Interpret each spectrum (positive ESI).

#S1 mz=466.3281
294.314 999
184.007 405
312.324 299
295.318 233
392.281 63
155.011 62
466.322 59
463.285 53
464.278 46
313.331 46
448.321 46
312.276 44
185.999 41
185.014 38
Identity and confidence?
C23H49NO6P+; most likely C23H48NO6P as [M+H]+. No structure assigned. Likely class: Glycerophospholipids. Confidence 0.92. tR 6.5 min.
Annotated peaks: 155.011 = C3H8O5P+; 294.314 = C20H40N+; 312.324 = C20H42NO+; 448.321 = C23H47NO5P+
Chance of each structure for C23H48NO6P [M+H]+: CCCCCCCCC=CCCCCCCCCNCCOP(=O)(O)OCC(O)CO (in silico) 0.09; none of these 0.91

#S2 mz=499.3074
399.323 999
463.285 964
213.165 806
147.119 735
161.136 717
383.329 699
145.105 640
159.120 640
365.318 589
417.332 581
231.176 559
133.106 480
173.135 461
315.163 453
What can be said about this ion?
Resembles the [M+H-2H2O]+ spectrum of CARP toxin (CC(CCCC(CO)COS(=O)(=O)O)C1CCC2C3C(O)CC4CC(O)CCC4(C)C3CC(O)C12C, m/z 497.2931); the precursor differs by +H2. (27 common, 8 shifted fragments) That gives C27H47O6S+. Treat the relationship as a lead only. tR 5.2 min.
Annotated peaks: 145.105 = C8H17S+; 147.119 = C8H19S+; 159.120 = C9H19S+; 161.136 = C9H21S+; 173.135 = C10H21S+; 213.165 = C16H21+; 399.323 = C27H43O2+; 417.332 = C27H45O3+

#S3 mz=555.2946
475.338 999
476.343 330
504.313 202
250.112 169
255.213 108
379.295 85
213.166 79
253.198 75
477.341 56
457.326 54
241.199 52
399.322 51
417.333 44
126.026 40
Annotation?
C27H48NaO8S+; most likely C27H48O8S as [M+Na]+. No structure assigned. Likely class: Steroids and steroid derivatives. Confidence 0.95. tR 4.4 min.
Annotated peaks: 213.166 = C13H25S+; 241.199 = C15H29S+; 399.322 = C25H44NaO2+; 417.333 = C25H46NaO3+; 457.326 = C27H46NaO4+; 475.338 = C27H48NaO5+

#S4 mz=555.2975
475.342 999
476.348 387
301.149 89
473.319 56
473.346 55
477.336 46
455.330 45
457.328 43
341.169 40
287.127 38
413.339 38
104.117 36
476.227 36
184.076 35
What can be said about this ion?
C27H48NaO8S+; most likely C27H48O8S as [M+Na]+. No structure assigned. Likely class: Steroids and steroid derivatives. Confidence 0.92. tR 7.0 min.
Annotated peaks: 301.149 = C15H25O4S+; 455.330 = C24H48NaO6+; 457.328 = C27H46NaO4+; 473.319 = C27H46NaO5+; 475.342 = C27H48NaO5+

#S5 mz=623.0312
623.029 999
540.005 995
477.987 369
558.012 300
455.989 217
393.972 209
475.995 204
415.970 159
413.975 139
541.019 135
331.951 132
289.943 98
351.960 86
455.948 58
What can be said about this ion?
Not annotated. tR 6.3 min.

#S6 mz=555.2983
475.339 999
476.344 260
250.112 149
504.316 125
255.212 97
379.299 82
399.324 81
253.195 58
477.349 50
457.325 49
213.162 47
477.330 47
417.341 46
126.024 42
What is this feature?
C27H48NaO8S+; most likely C27H48O8S as [M+Na]+. No structure assigned. Likely class: Steroids and steroid derivatives. Confidence 0.94. tR 4.3 min.
Annotated peaks: 399.324 = C25H44NaO2+; 457.325 = C27H46NaO4+; 475.339 = C27H48NaO5+

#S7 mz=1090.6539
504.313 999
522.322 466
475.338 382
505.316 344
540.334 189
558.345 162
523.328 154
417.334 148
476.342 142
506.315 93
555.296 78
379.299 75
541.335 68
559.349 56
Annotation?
No confident match or formula. tR 4.6 min.

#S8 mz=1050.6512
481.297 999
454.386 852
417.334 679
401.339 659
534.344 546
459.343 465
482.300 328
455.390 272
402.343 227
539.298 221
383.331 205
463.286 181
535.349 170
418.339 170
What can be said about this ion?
C54H100NO14S2+; most likely C27H48O7S as [2M+NH4]+. No structure assigned. Another ion of the same compound would help confirm this. Confidence 0.92. tR 5.1 min.
Annotated peaks: 401.339 = C27H45O2+; 417.334 = C27H45O3+; 454.386 = C27H52NO4+; 459.343 = C29H47O4+

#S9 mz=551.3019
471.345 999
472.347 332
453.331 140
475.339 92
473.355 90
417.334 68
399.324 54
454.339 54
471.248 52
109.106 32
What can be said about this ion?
C28H48NaO7S+; most likely C28H48O7S as [M+Na]+. No structure assigned. Confidence 0.96. tR 5.4 min.
Annotated peaks: 453.331 = C28H46NaO3+; 471.345 = C28H48NaO4+; 475.339 = C27H48NaO5+

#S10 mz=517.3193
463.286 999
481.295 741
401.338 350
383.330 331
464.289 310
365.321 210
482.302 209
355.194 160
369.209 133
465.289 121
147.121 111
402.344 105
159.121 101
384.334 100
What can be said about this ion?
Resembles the [M+H]+ spectrum of 5beta-Cholestane-3alpha,7alpha,12alpha,26-tetrol (CC(CO)CCCC(C)C1CCC2C3C(O)CC4CC(O)CCC4(C)C3CC(O)C12C, m/z 437.3625); the precursor differs by +O3S. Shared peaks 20, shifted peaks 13. So [M+H]+ of C27H48O7S. The link is tentative. tR 5.1 min.
Annotated peaks: 147.121 = C8H19S+; 159.121 = C9H19S+; 355.194 = C19H31O4S+; 365.321 = C24H45S+; 369.209 = C20H33O4S+; 383.330 = C24H47OS+; 463.286 = C27H43O4S+; 481.295 = C27H45O5S+

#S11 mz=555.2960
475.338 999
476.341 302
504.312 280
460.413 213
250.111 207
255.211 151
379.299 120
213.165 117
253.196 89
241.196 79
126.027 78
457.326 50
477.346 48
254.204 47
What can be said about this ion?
C27H48NaO8S+; most likely C27H48O8S as [M+Na]+. No structure assigned. Likely class: Steroids and steroid derivatives. Confidence 0.94. tR 4.7 min.
Annotated peaks: 457.326 = C27H46NaO4+; 475.338 = C27H48NaO5+

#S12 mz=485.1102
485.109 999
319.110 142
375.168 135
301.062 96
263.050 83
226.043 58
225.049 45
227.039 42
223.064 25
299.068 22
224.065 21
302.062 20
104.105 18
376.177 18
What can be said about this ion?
Ion formula C23H21F3N2NaO3S+; adduct and structure open. Another ion of the same compound would help confirm this. Confidence 0.90. tR 7.1 min.
Annotated peaks: 224.065 = C10H10F3NNa+; 485.109 = C23H21F3N2NaO3S+ precursor

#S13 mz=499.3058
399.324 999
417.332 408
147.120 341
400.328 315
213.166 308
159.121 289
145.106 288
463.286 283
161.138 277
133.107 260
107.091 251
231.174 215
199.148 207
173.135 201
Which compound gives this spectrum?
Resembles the [M+H-2H2O]+ spectrum of CARP toxin (CC(CCCC(CO)COS(=O)(=O)O)C1CCC2C3C(O)CC4CC(O)CCC4(C)C3CC(O)C12C, m/z 497.2931); the precursor differs by +H2. 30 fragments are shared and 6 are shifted. Ion formula C27H47O6S+. Likely change: two more hydrogens (a reduced form). The formula is firmer than the structure. tR 5.4 min.
Annotated peaks: 147.120 = C8H19S+; 159.121 = C9H19S+; 173.135 = C10H21S+; 199.148 = C15H19+; 213.166 = C13H25S+; 231.174 = C16H23O+; 399.324 = C27H43O2+; 417.332 = C27H45O3+

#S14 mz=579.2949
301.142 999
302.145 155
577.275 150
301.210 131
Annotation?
Ion formula C32H44NaO8+; adduct and structure open. Confidence 0.91. tR 7.4 min.

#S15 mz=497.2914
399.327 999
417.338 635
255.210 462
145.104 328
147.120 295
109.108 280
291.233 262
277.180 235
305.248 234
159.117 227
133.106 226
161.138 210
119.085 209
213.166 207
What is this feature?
Ion formula C27H45O6S+; adduct and structure open. Confidence 0.95. tR 7.0 min.
Annotated peaks: 119.085 = C9H11+; 145.104 = C8H17S+; 147.120 = C8H19S+; 159.117 = C12H15+; 213.166 = C13H25S+; 255.210 = C19H27+; 399.327 = C27H43O2+; 417.338 = C27H45O3+

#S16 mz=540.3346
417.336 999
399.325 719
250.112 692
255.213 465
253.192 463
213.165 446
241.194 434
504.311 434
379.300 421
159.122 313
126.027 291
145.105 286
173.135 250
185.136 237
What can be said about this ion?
Ion formula C29H50NO6S+; adduct and structure open. Confidence 0.96. tR 4.7 min.
Annotated peaks: 145.105 = C8H17S+; 173.135 = C10H21S+; 185.136 = C11H21S+; 241.194 = C18H25+; 250.112 = C10H20NO4S+; 255.213 = C16H31S+; 504.311 = C29H46NO4S+

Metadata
Source given for the study: animalia
Mass spectrometer: maXis
Preparation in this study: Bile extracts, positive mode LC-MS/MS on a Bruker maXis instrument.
Method: positive mode LC-MS/MS, maXis
Material: bile
Study: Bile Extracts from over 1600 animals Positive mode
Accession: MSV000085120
